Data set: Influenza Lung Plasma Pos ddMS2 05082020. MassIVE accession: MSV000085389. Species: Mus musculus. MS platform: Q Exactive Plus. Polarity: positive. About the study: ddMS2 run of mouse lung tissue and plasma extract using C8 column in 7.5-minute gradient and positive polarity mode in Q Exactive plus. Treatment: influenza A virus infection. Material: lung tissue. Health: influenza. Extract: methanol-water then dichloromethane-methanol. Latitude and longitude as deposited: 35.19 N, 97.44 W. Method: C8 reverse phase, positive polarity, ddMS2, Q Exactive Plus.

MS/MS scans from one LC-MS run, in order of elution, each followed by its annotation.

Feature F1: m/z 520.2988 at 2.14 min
72.0815 [100] = C4H10N+
70.0658 [75] = C4H8N+
86.0970 [63] = C5H12N+
84.0814 [40] = C5H10N+
173.1288 [34] = C8H17N2O2+
270.1450 [30] = C12H20N3O4+
288.1554 [23] = C12H22N3O5+
129.1024 [22] = C6H13N2O+
84.0450 [22] = C4H6NO+
171.0766 [21] = C7H11N2O3+
201.1237 [19] = C9H17N2O3+
74.0608 [18] = C3H8NO+
110.0717 [16] = C5H8N3+
60.0452 [16] = C2H6NO+
116.0710 [14] = C5H10NO2+
215.1398 [13] = C10H19N2O3+
314.2074 [11] = C15H28N3O4+
56.0503 [10] = C3H6N+
Annotation?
Likely formula C22H41N5O9 ([M+H]+, ion C22H42N5O9+). (p = 0.97)

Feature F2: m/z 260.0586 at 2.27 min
260.0587 [100] = C10H14NO5S+ precursor
144.0657 [64] = C6H10NO3+
188.0379 [52] = C7H10NO3S+ (C3H4O2 lost)
84.0450 [13] = C4H6NO+
128.0168 [12] = C5H6NOS+
86.0065 [6] = C3H4NS+
158.0272 [4] = C6H8NO2S+
139.1120 [4]
200.0378 [4] = C8H10NO3S+ (C2H4O2 lost)
214.0537 [3] = C9H12NO3S+ (CH2O2 lost)
58.9957 [3] = C2H3S+
56.0504 [3] = C3H6N+
85.0113 [2]
100.0220 [2]
172.0430 [2]
Which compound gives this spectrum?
Level 4: C10H14NO5S+.

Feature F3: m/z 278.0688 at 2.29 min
260.0588 [100] = C10H14NO5S+ (H2O lost)
186.0765 [49] = C8H12NO4+ (C2H4O2S lost)
188.0379 [25] = C7H10NO3S+ (C3H6O3 lost)
144.0658 [20] = C6H10NO3+
84.0450 [17] = C4H6NO+
232.0642 [15] = C9H14NO4S+ (CH2O2 lost)
58.9958 [7] = C2H3S+
128.0169 [7] = C5H6NOS+
214.0535 [6] = C9H12NO3S+ (CH2O2 + H2O lost)
130.0502 [5] = C5H8NO3+
172.0425 [5] = C7H10NO2S+
86.0066 [5] = C3H4NS+
156.0658 [5] = C7H10NO3+
218.0482 [4] = C8H12NO4S+ (C2H4O2 lost)
221.1110 [4]
200.0384 [4]
100.0220 [3]
102.0554 [3]
Best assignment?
Ion C10H16NO6S+; neutral C10H15NO6S, RDBE 4; structure open.

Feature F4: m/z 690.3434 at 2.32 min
70.0658 [100] = C4H8N+
84.0814 [29] = C5H10N+
72.0815 [29] = C4H10N+
86.0970 [21] = C5H12N+
129.1025 [17] = C6H13N2O+
169.1337 [16] = C9H17N2O+
476.2508 [13]
110.0716 [10] = C5H8N3+
84.0450 [10] = C4H6NO+
120.0811 [8] = C8H10N+
312.1557 [7]
197.1289 [7] = C10H17N2O2+
56.0503 [6] = C3H6N+
280.1293 [5]
411.2240 [4]
102.0555 [4]
55.0550 [4]
213.0871 [4]
Which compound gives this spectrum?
Likely formula C32H47N7O10 ([M+H]+, ion C32H48N7O10+). Likely class: Carboxylic acids and derivatives. (p = 0.98).
Possible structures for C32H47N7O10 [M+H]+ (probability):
CC(C)C(N)C(=O)NC(CC(=O)O)C(=O)N1CCCC1C(=O)NC(C(=O)NC(CC(N)=O)C(=O)NC(Cc1ccccc1)C(=O)O)C(C)C (in silico) (0.15)
other (0.85)

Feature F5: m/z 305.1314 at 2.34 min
305.1317 [100] = C16H21N2O2S+ precursor
130.0323 [19] = C5H8NOS+
221.1107 [10] = C12H17N2S+ (C4H4O2 lost)
174.0585 [4] = C7H12NO2S+
86.0606 [3] = C4H8NO+
85.0290 [3] = C4H5O2+
90.0377 [2] = C3H8NS+
98.0605 [2] = C5H8NO+
58.0659 [2] = C3H8N+
156.0479 [1] = C7H10NOS+
128.0531 [1] = C6H10NS+
100.0220 [1] = C4H6NS+
88.0220 [1] = C3H6NS+
96.0449 [1] = C5H6NO+
70.0658 [1] = C4H8N+
114.0553 [1] = C5H8NO2+
86.0323 [1]
72.0451 [1] = C3H6NO+
Which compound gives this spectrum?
Likely formula C16H20N2O2S ([M+H]+, ion C16H21N2O2S+). (p = 0.80)

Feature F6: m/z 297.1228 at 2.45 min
150.0915 [100] = C9H12NO+
297.1234 [71] = C17H17N2O3+ precursor
120.0447 [41] = C7H6NO+
118.0417 [25] = C8H6O+•
105.0703 [20] = C8H9+
91.0548 [17] = C7H7+
118.0654 [15] = C8H8N+
265.0976 [7] = C16H13N2O2+ (CH4O lost)
222.0912 [6] = C15H12NO+ (C2H5NO2 lost)
191.0465 [4] = C9H7N2O3+
269.1286 [4]
151.0756 [3]
Best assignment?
Likely formula C17H16N2O3 ([M+H]+, ion C17H17N2O3+). (p = 0.85)

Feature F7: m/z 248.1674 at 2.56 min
231.1415 [100] = C12H23O2S+ (NH3 lost)
69.0706 [41] = C5H9+
135.1171 [40] = C10H15+
153.1278 [39] = C10H17O+ (C2H9NOS lost)
61.0114 [27] = C2H5S+
248.1676 [17] = C12H26NO2S+ precursor
97.0654 [15] = C6H9O+
107.0861 [13] = C8H11+
93.0704 [12] = C7H9+
95.0862 [12] = C7H11+
171.1387 [11] = C10H19O2+ (C2H7NS lost)
83.0862 [10] = C6H11+
79.0550 [9] = C6H7+
55.0553 [9] = C4H7+
81.0707 [9] = C6H9+
213.1488 [7]
57.0707 [7] = C4H9+
111.1172 [5] = C8H15+
Which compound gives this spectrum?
Composition C12H26NO2S+; not identified further. (p = 0.98)

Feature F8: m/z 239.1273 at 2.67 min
105.0339 [100] = C7H5O+
163.0755 [78] = C10H11O2+ (C3H8O2 lost)
59.0499 [67] = C3H7O+
95.0496 [5] = C6H7O+
126.0186 [4]
117.0914 [4] = C6H13O2+
98.9845 [4]
125.0158 [3]
221.0925 [3]
Annotation?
Likely formula C13H18O4 ([M+H]+, ion C13H19O4+). (p = 0.96).
Possible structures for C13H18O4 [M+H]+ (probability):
2-[2-(2-methoxyethoxy)ethoxy]-1-phenylethanone, COCCOCCOCC(=O)c1ccccc1 (0.14)
1-(2-hydroxypropoxy)propan-2-yl benzoate, CC(O)COCC(C)OC(=O)c1ccccc1 (0.09)
other (0.77)
